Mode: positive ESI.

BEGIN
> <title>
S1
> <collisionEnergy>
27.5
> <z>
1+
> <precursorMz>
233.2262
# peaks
55.055 | 69 = C4H7+
67.055 | 633 = C5H7+
69.071 | 127 = C5H9+
79.055 | 324 = C6H7+
81.071 | 727 = C6H9+
83.086 | 144 = C6H11+
93.071 | 416 = C7H9+
95.086 | 629 = C7H11+
97.102 | 50 = C7H13+
107.086 | 343 = C8H11+
109.102 | 228 = C8H13+
119.086 | 43 = C9H11+
121.101 | 930 = C9H13+
135.117 | 724 = C10H15+
137.133 | 68 = C10H17+
149.133 | 240 = C11H17+
151.148 | 67 = C11H19+
233.226 | 999 = C17H29+ (precursor)
END
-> Composition C17H29+; not identified further. Confidence 1.00.
Structure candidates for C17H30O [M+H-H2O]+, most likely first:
heptadeca-7,9,12-trien-6-ol, CCCCC=CCC=CC=CC(O)CCCCC, p=0.11
C=CCCCCCC(O)C=CC=CCCCCC (in silico), p=0.04
something else, p=0.85

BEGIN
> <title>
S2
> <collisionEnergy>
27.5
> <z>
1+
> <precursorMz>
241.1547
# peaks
58.066 | 53 = C3H8N+
84.081 | 33 = C5H10N+
98.097 | 5 = C6H12N+
128.107 | 26 = C7H14NO+
140.082 | 5
144.102 | 5 = C7H14NO2+
196.097 | 33 = C10H14NO3+
241.155 | 999 = C12H21N2O3+ (precursor)
END
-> Composition C12H21N2O3+; not identified further. Confidence 1.00.
Structure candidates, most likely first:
N,N-dimethyl-prolyl-proline, C[N+]1(C)CCCC1C(=O)N1CCCC1C(=O)O as [M]+, p=0.30
CN(C)CCC=CC(=O)N1CCCC1C(=O)O as [M+H]+ (in silico), p=0.03
something else, p=0.67

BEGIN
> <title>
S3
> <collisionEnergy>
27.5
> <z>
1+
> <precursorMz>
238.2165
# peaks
55.055 | 254 = C4H7+
67.055 | 318 = C5H7+
69.071 | 533 = C5H9+
81.071 | 636 = C6H9+
83.086 | 420 = C6H11+
95.086 | 638 = C7H11+
97.102 | 420 = C7H13+
109.102 | 506 = C8H13+
121.101 | 407 = C9H13+
123.117 | 307 = C9H15+
135.117 | 237 = C10H15+
147.117 | 238
150.969 | 209
155.974 | 332
173.985 | 298
203.180 | 654 = C15H23+
221.190 | 501 = C15H25O+
238.217 | 999 = C15H28NO+ (precursor)
END
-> Composition C15H28NO+; not identified further. Confidence 0.97.

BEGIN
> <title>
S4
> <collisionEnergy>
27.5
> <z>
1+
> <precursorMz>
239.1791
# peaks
67.055 | 149 = C5H7+
69.071 | 59 = C5H9+
81.070 | 129 = C6H9+
95.086 | 69 = C7H11+
99.045 | 80
129.070 | 131 = C10H9+
141.070 | 85 = C11H9+
143.086 | 84 = C11H11+
155.086 | 100 = C12H11+
157.101 | 141 = C12H13+
159.117 | 79 = C12H15+
169.101 | 126 = C13H13+
171.117 | 244 = C13H15+
176.001 | 66
183.117 | 294 = C14H15+
197.133 | 289 = C15H17+
211.148 | 68 = C16H19+
239.180 | 999 = C18H23+ (precursor)
END
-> Composition C18H23+; not identified further. Confidence 0.98.

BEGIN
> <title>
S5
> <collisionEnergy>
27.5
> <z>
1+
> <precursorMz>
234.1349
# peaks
81.071 | 49 = C6H9+
136.062 | 999 = C5H6N5+
190.109 | 21
206.081 | 28
234.135 | 695 = C11H16N5O+ (precursor)
END
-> Ion C11H16N5O+, likely [M+H]+ of C11H15N5O; structure open. Likely class: Imidazopyrimidines. Confidence 0.98.
Structure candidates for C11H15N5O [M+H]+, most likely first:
9-(5-ethyloxolan-2-yl)purin-6-amine, CCC1CCC(n2cnc3c(N)ncnc32)O1, p=0.04
9-[(2R,4S,5R)-4,5-dimethyloxolan-2-yl]purin-6-amine, CC1CC(n2cnc3c(N)ncnc32)OC1C, p=0.04
9-[(5R)-3,5-dimethyloxolan-2-yl]purin-6-amine, CC1CC(C)C(n2cnc3c(N)ncnc32)O1, p=0.03
something else, p=0.89

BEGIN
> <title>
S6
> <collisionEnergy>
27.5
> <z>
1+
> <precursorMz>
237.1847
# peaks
55.055 | 52 = C4H7+
67.055 | 420 = C5H7+
79.055 | 97 = C6H7+
81.071 | 822 = C6H9+
83.086 | 38
93.071 | 94 = C7H9+
95.050 | 38
95.086 | 999 = C7H11+
107.086 | 96 = C8H11+
109.102 | 418 = C8H13+
121.101 | 115 = C9H13+
123.117 | 68 = C9H15+
131.086 | 50
135.117 | 67 = C10H15+
145.101 | 57
187.148 | 40 = C14H19+
201.164 | 39
237.185 | 202 = C15H25O2+ (precursor)
END
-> Composition C15H25O2+; not identified further. Confidence 1.00.

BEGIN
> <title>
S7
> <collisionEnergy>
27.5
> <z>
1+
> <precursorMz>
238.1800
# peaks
67.055 | 216 = C5H7+
79.055 | 164 = C6H7+
81.071 | 231 = C6H9+
93.070 | 481 = C7H9+
95.050 | 507 = C6H7O+
95.086 | 161 = C7H11+
97.065 | 252 = C6H9O+
107.086 | 157 = C8H11+
111.044 | 306 = C6H7O2+
119.086 | 496 = C9H11+
123.081 | 242 = C8H11O+
137.096 | 225 = C9H13O+
155.974 | 149
175.148 | 340 = C13H19+
185.133 | 316 = C14H17+
203.143 | 372 = C14H19O+
221.154 | 999 = C14H21O2+
238.180 | 345 = C14H24NO2+ (precursor)
END
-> Composition C14H24NO2+; not identified further. Confidence 0.94.

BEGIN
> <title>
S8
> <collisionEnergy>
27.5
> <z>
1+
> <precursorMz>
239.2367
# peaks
55.055 | 169 = C4H7+
57.071 | 999 = C4H9+
67.055 | 369 = C5H7+
69.071 | 214 = C5H9+
71.086 | 644 = C5H11+
79.055 | 26
81.034 | 21
81.071 | 433 = C6H9+
83.086 | 213 = C6H11+
85.102 | 272 = C6H13+
93.070 | 20
95.086 | 636 = C7H11+
97.102 | 100 = C7H13+
99.081 | 22
109.102 | 263 = C8H13+
119.086 | 20
123.117 | 41 = C9H15+
189.165 | 21
END
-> Composition C16H31O+; not identified further. Likely class: Fatty Acyls. Confidence 1.00.

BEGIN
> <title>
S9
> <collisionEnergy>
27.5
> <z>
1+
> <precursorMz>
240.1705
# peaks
87.045 | 86 = C4H7O2+
98.975 | 20
154.134 | 454 = C8H16N3+
222.159 | 24
240.170 | 999 = C12H22N3O2+ (precursor)
END
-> Ion C12H22N3O2+, likely [M+H]+ of C12H21N3O2; structure open. Confidence 0.82.
Structure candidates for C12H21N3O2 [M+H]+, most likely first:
CCC(CC)c1nnc(C)n1C(C)(C)C(=O)O, p=0.14
COCCC(=O)Nc1cc(CC(C)(C)C)[nH]n1, p=0.05
4-(3-methyl-5-pentan-3-yl-1,2,4-triazol-4-yl)butanoic acid, CCC(CC)c1nnc(C)n1CCCC(=O)O, p=0.03
something else, p=0.78

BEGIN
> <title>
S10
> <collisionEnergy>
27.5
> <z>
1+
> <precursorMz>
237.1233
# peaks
103.055 | 24
120.081 | 999 = C8H10N+
237.124 | 25 = C12H17N2O3+ (precursor)
END
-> Ion C12H17N2O3+, likely [M+H]+ of C12H16N2O3; structure open. Likely class: Carboxylic acids and derivatives. Confidence 1.00.

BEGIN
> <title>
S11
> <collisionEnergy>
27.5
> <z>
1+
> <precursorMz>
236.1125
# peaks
60.057 | 190
72.045 | 52 = C3H6NO+
81.034 | 38
86.061 | 216 = C4H8NO+
87.045 | 303
97.029 | 260 = C5H5O2+
98.060 | 216 = C5H8NO+
104.071 | 43
114.056 | 105 = C5H8NO2+
116.071 | 46 = C5H10NO2+
128.071 | 90 = C6H10NO2+
132.066 | 50
140.071 | 45 = C7H10NO2+
164.070 | 112 = C9H10NO2+
182.081 | 305 = C9H12NO3+
200.091 | 324 = C9H14NO4+
218.102 | 999 = C9H16NO5+
236.112 | 184 = C9H18NO6+ (precursor)
END
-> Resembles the [M+H]+ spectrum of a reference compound (CC(CO)NC(C=O)C(O)C(O)C(O)CO, m/z 238.1285); the precursor differs by -H2. Ion C9H18NO6+, neutral C9H17NO6. The link is tentative. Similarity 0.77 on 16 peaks.

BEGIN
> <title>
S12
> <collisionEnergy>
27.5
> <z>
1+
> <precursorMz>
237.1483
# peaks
55.055 | 30 = C4H7+
67.055 | 73 = C5H7+
69.070 | 33 = C5H9+
79.055 | 32 = C6H7+
81.034 | 56 = C5H5O+
81.071 | 112 = C6H9+
83.086 | 34 = C6H11+
93.070 | 42 = C7H9+
95.050 | 102 = C6H7O+
95.086 | 136 = C7H11+
107.050 | 56 = C7H7O+
107.086 | 26 = C8H11+
109.065 | 69 = C7H9O+
109.102 | 44 = C8H13+
131.085 | 28 = C10H11+
135.117 | 27 = C10H15+
205.122 | 32 = C13H17O2+
237.148 | 999 = C14H21O3+ (precursor)
END
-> Composition C14H21O3+; not identified further. Confidence 1.00.

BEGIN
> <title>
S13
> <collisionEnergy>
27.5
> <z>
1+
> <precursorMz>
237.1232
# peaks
73.029 | 21
120.081 | 999 = C8H10N+
131.049 | 28
146.060 | 95 = C9H8NO+
149.060 | 37
166.086 | 747 = C9H12NO2+
191.118 | 41 = C11H15N2O+
237.123 | 48 = C12H17N2O3+ (precursor)
END
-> Ion C12H17N2O3+, likely [M+H]+ of C12H16N2O3; structure open. Likely class: Carboxylic acids and derivatives. Confidence 1.00.
Structure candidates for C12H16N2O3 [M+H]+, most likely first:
Ala-phe, CC(N)C(=O)NC(Cc1ccccc1)C(=O)O, p=0.31
something else, p=0.69

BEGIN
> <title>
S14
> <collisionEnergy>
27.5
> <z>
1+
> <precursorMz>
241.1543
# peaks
67.055 | 50 = C5H7+
70.066 | 145 = C4H8N+
81.070 | 50 = C6H9+
84.045 | 77
93.070 | 56 = C7H9+
95.086 | 61 = C7H11+
98.976 | 28
107.086 | 45
109.101 | 32 = C8H13+
111.056 | 81 = C5H7N2O+
121.101 | 42
145.101 | 38
152.143 | 31
162.128 | 39
180.138 | 90 = C11H18NO+
198.149 | 71 = C11H20NO2+
223.144 | 861 = C12H19N2O2+
241.155 | 999 = C12H21N2O3+ (precursor)
END
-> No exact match. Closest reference: Dethiobiotin, CC1NC(=O)NC1CCCCCC(=O)O ([M+H-H2O]+ 197.1285), shifted by +44.0262 (+C2H4O). Ion formula C12H21N2O3+. The formula is firmer than the structure. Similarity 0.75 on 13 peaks.

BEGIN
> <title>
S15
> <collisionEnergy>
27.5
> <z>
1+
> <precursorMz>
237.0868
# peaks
74.024 | 92 = C2H4NO2+
94.066 | 427 = C6H8N+
99.008 | 122 = C4H3O3+
104.050 | 51 = C7H6N+
118.065 | 267 = C8H8N+
120.045 | 173 = C7H6NO+ from *c1ccccc1NC=O
132.045 | 74 = C8H6NO+
136.076 | 890 = C8H10NO+
146.060 | 999 = C9H8NO+
148.040 | 42 = C8H6NO2+ from *C(=O)c1ccccc1NC=O
150.055 | 248 = C8H8NO2+ from *C(=O)c1ccccc1NC=O
157.076 | 59
164.071 | 142 = C9H10NO2+ from *CC(=O)c1ccccc1NC=O
174.055 | 689 = C10H8NO2+
192.065 | 506 = C10H10NO3+
202.050 | 222 = C11H8NO3+
220.061 | 186 = C11H10NO4+
237.088 | 74 = C11H13N2O4+ (precursor)
END
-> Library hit: Formylkynurenine; C11H12N2O4; [M+H]+; NC(CC(=O)c1ccccc1NC=O)C(=O)O. A positional isomer or stereoisomer could give the same spectrum. Compound class: Organic oxygen compounds / Organooxygen compounds.

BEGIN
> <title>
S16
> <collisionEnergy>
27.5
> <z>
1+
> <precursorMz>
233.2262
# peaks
55.055 | 64 = C4H7+
67.055 | 562 = C5H7+
69.071 | 123 = C5H9+
79.055 | 267 = C6H7+
81.071 | 559 = C6H9+
83.086 | 90 = C6H11+
93.070 | 501 = C7H9+
95.086 | 496 = C7H11+
107.086 | 335 = C8H11+
109.102 | 140 = C8H13+
121.101 | 999 = C9H13+
123.117 | 63 = C9H15+
135.117 | 835 = C10H15+
137.133 | 85 = C10H17+
149.132 | 279 = C11H17+
151.148 | 111 = C11H19+
163.148 | 52 = C12H19+
233.226 | 957 = C17H29+ (precursor)
END
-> Composition C17H29+; not identified further. Confidence 1.00.
Structure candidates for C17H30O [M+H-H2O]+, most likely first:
heptadeca-7,9,12-trien-6-ol, CCCCC=CCC=CC=CC(O)CCCCC, p=0.11
C=CCCCCCC(O)C=CC=CCCCCC (in silico), p=0.04
something else, p=0.85

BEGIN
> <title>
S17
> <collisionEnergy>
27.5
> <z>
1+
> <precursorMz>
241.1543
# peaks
67.055 | 34 = C5H7+
70.066 | 182 = C4H8N+
79.055 | 39 = C6H7+
81.071 | 44 = C6H9+
84.045 | 123 = C4H6NO+
93.070 | 68 = C7H9+
95.086 | 46 = C7H11+
98.976 | 49
107.086 | 34 = C8H11+
111.056 | 91 = C5H7N2O+
121.101 | 56 = C9H13+
135.117 | 28
152.144 | 26
162.128 | 27
180.139 | 81 = C11H18NO+
198.149 | 66 = C11H20NO2+
223.144 | 848 = C12H19N2O2+
241.155 | 999 = C12H21N2O3+ (precursor)
END
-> Ion C12H21N2O3+, likely [M+H]+ of C12H20N2O3; structure open. Confidence 0.85.

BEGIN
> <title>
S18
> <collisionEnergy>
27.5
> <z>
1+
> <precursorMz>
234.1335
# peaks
55.055 | 44 = C4H7+
69.071 | 43 = C5H9+
71.086 | 46 = C5H11+
72.045 | 105 = C3H6NO+
72.081 | 34
73.085 | 45
81.071 | 120 = C6H9+
83.086 | 54 = C6H11+
90.056 | 999 = C3H8NO2+
98.024 | 148 = C4H4NO2+
99.081 | 128 = C6H11O+
109.065 | 231 = C7H9O+
116.034 | 126 = C4H6NO3+
138.091 | 213 = C8H12NO+
156.102 | 58 = C8H14NO2+
198.113 | 271 = C10H16NO3+
216.123 | 204 = C10H18NO4+
234.133 | 297 = C10H20NO5+ (precursor)
END
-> Level 3: related to the [M+H]+ ion of pantothenic acid, CC(C)(CO)C(O)C(=O)NCCC(=O)O, with +CH2 (+14.0157 Da). So [M+H]+ of C10H19NO5. Most simply one more CH2 (methylated form or homolog), position undetermined. The formula is firmer than the structure.

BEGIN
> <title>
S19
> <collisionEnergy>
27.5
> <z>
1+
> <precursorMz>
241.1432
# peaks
67.055 | 106 = C5H7+
69.071 | 41 = C5H9+
71.050 | 75 = C4H7O+
79.055 | 145 = C6H7+
81.071 | 153 = C6H9+
83.086 | 89 = C6H11+
93.070 | 207 = C7H9+
95.086 | 325 = C7H11+
107.050 | 71 = C7H7O+
107.086 | 162 = C8H11+
117.070 | 60 = C9H9+
119.086 | 106 = C9H11+
121.101 | 120 = C9H13+
135.117 | 467 = C10H15+
145.101 | 218 = C11H13+
163.112 | 660 = C11H15O+
181.123 | 132 = C11H17O2+
227.128 | 999 = C12H19O4+
END
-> Ion C13H21O4+, likely [M+H]+ of C13H20O4; structure open. Confidence 0.98.

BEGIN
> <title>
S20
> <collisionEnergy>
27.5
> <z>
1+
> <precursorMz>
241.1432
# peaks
67.055 | 106 = C5H7+
69.071 | 41 = C5H9+
71.050 | 75 = C4H7O+
79.055 | 145 = C6H7+
81.071 | 153 = C6H9+
83.086 | 89 = C6H11+
93.070 | 207 = C7H9+
95.086 | 325 = C7H11+
107.050 | 71 = C7H7O+
107.086 | 162 = C8H11+
117.070 | 60 = C9H9+
119.086 | 106 = C9H11+
121.101 | 120 = C9H13+
135.117 | 467 = C10H15+
145.101 | 218 = C11H13+
163.112 | 660 = C11H15O+
181.123 | 132 = C11H17O2+
227.128 | 999 = C12H19O4+
END
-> Ion C13H21O4+, likely [M+H]+ of C13H20O4; structure open. Confidence 0.98.

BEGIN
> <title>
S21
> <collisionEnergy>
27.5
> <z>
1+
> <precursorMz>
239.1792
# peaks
69.071 | 26 = C5H9+
81.071 | 64 = C6H9+
95.086 | 49 = C7H11+
99.045 | 42
129.070 | 40 = C10H9+
141.070 | 58 = C11H9+
143.086 | 43 = C11H11+
145.101 | 52 = C11H13+
155.085 | 47 = C12H11+
157.101 | 158 = C12H13+
159.117 | 51 = C12H15+
169.101 | 159 = C13H13+
171.117 | 104 = C13H15+
183.117 | 222 = C14H15+
197.133 | 214 = C15H17+
210.141 | 29 = C16H18+•
211.148 | 78 = C16H19+
239.179 | 999 = C18H23+ (precursor)
END
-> Composition C18H23+; not identified further. Confidence 0.96.

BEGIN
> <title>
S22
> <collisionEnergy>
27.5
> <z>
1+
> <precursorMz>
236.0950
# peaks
55.019 | 71 = C3H3O+
69.071 | 999 = C5H9+
73.066 | 176 = C4H9O+
76.022 | 23
87.027 | 185 = C4H7S+
97.065 | 377 = C6H9O+
101.042 | 43 = C5H9S+
105.001 | 37
115.076 | 398 = C6H11O2+
129.037 | 84 = C6H9OS+
190.089 | 32
218.084 | 27
219.069 | 400 = C9H15O4S+
236.095 | 79 = C9H18NO4S+ (precursor)
END
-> Composition C9H18NO4S+; not identified further. Likely class: Carboxylic acids and derivatives. Confidence 1.00.

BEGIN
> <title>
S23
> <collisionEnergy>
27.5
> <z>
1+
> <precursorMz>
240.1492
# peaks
98.976 | 25
106.066 | 107 = C7H8N+ from *Nc1ccccc1C
108.081 | 346 = C7H10N+ from *Nc1ccccc1C
116.049 | 19 = C8H6N+
116.986 | 41
133.076 | 387 = C8H9N2+ from *C(=N)Nc1ccccc1C
134.060 | 20
134.997 | 10
175.985 | 19
176.023 | 24
223.123 | 155 = C15H15N2+
240.149 | 999 = C15H18N3+ (precursor)
END
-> [M+H]+ of Ditolylguanidine (C15H17N3); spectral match. Cc1ccccc1NC(=N)Nc1ccccc1C A positional isomer or stereoisomer could give the same spectrum. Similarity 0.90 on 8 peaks.

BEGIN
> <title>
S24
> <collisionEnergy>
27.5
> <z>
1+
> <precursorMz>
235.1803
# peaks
58.066 | 28
86.097 | 999 = C5H12N+
235.180 | 209 = C14H23N2O+ (precursor)
END
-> Ion C14H23N2O+, likely [M+H]+ of C14H22N2O; structure open. Confidence 0.99.

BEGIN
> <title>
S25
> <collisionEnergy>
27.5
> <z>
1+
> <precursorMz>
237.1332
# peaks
57.034 | 46 = C3H5O+
61.029 | 94 = C2H5O2+
69.034 | 168 = C4H5O+
73.029 | 45 = C3H5O2+
81.034 | 50 = C5H5O+
85.029 | 999 = C4H5O2+
87.045 | 35
91.040 | 49 = C3H7O3+
97.029 | 174 = C5H5O2+
99.045 | 54 = C5H7O2+
100.051 | 67
109.029 | 90 = C6H5O2+
120.081 | 67
127.039 | 201 = C6H7O3+
134.071 | 70
138.092 | 52
145.050 | 162
162.066 | 73
END
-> Ion C10H21O6+, likely [M+H]+ of C10H20O6; structure open. Confidence 0.97.
Structure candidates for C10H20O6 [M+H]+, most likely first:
Butyl-a-glucopyranoside, CCCCOC1OC(CO)C(O)C(O)C1O, p=0.24
2-butoxy-5-[(1R)-1,2-dihydroxyethyl]oxolane-3,4-diol, CCCCOC1OC(C(O)CO)C(O)C1O, p=0.04
something else, p=0.72

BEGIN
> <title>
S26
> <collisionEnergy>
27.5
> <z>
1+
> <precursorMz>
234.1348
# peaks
81.071 | 45 = C6H9+
88.040 | 23
91.055 | 45 = C7H7+
136.062 | 999 = C5H6N5+
148.112 | 43
190.109 | 23
234.134 | 724 = C11H16N5O+ (precursor)
END
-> Composition C11H16N5O+; not identified further. Likely class: Imidazopyrimidines. Confidence 0.99.

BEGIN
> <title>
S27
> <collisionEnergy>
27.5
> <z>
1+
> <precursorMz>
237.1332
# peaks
55.019 | 25
57.034 | 49 = C3H5O+
61.029 | 99 = C2H5O2+
69.034 | 180 = C4H5O+
71.050 | 23
73.029 | 40 = C3H5O2+
81.034 | 56 = C5H5O+
85.029 | 999 = C4H5O2+
87.045 | 31
91.040 | 55 = C3H7O3+
97.029 | 219 = C5H5O2+
99.045 | 45 = C5H7O2+
109.029 | 81 = C6H5O2+
120.081 | 37
127.039 | 192 = C6H7O3+
145.050 | 153
205.082 | 20
END
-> Ion C10H21O6+, likely [M+H]+ of C10H20O6; structure open. Confidence 0.99.
Structure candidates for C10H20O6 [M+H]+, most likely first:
Butyl-a-glucopyranoside, CCCCOC1OC(CO)C(O)C(O)C1O, p=0.24
2-butoxy-5-[(1R)-1,2-dihydroxyethyl]oxolane-3,4-diol, CCCCOC1OC(C(O)CO)C(O)C1O, p=0.04
something else, p=0.72

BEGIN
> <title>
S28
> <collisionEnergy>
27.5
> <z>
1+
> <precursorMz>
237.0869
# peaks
71.014 | 25
74.024 | 55 = C2H4NO2+
131.034 | 22
146.060 | 999 = C9H8NO+
159.029 | 35
237.087 | 39 = C11H13N2O4+ (precursor)
END
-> Composition C11H13N2O4+; not identified further. Confidence 0.99.
Structure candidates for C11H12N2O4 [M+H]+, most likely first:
3-(3-hydroxy-2-oxo-2,3-dihydro-1H-indol-3-yl)-alanine, NC(CC1(O)C(=O)Nc2ccccc21)C(=O)O, p=0.34
O=C(O)C(Cc1c[nH]c2ccc(O)cc12)NO, p=0.06
Formylkynurenine, NC(CC(=O)c1ccccc1NC=O)C(=O)O, p=0.04
something else, p=0.56

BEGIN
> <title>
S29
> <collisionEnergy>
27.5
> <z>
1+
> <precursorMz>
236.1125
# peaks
60.057 | 190
72.045 | 52 = C3H6NO+
81.034 | 38
86.061 | 216 = C4H8NO+
87.045 | 303
97.029 | 260 = C5H5O2+
98.060 | 216 = C5H8NO+
104.071 | 43
114.056 | 105 = C5H8NO2+
116.071 | 46 = C5H10NO2+
128.071 | 90 = C6H10NO2+
132.066 | 50
140.071 | 45 = C7H10NO2+
164.070 | 112 = C9H10NO2+
182.081 | 305 = C9H12NO3+
200.091 | 324 = C9H14NO4+
218.102 | 999 = C9H16NO5+
236.112 | 184 = C9H18NO6+ (precursor)
END
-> Level 3: related to the [M+H]+ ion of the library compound, CC(CO)NC(C=O)C(O)C(O)C(O)CO, with -H2 (-2.0157 Da). That gives C9H17NO6 ([M+H]+). The scaffold is a hypothesis. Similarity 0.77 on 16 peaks.

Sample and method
Study organism: Astragalus membranaceus
MS platform: Q Exactive
Project: Reference metabolome of Astragalus membranaceus, several tissues, redundant spectra removed
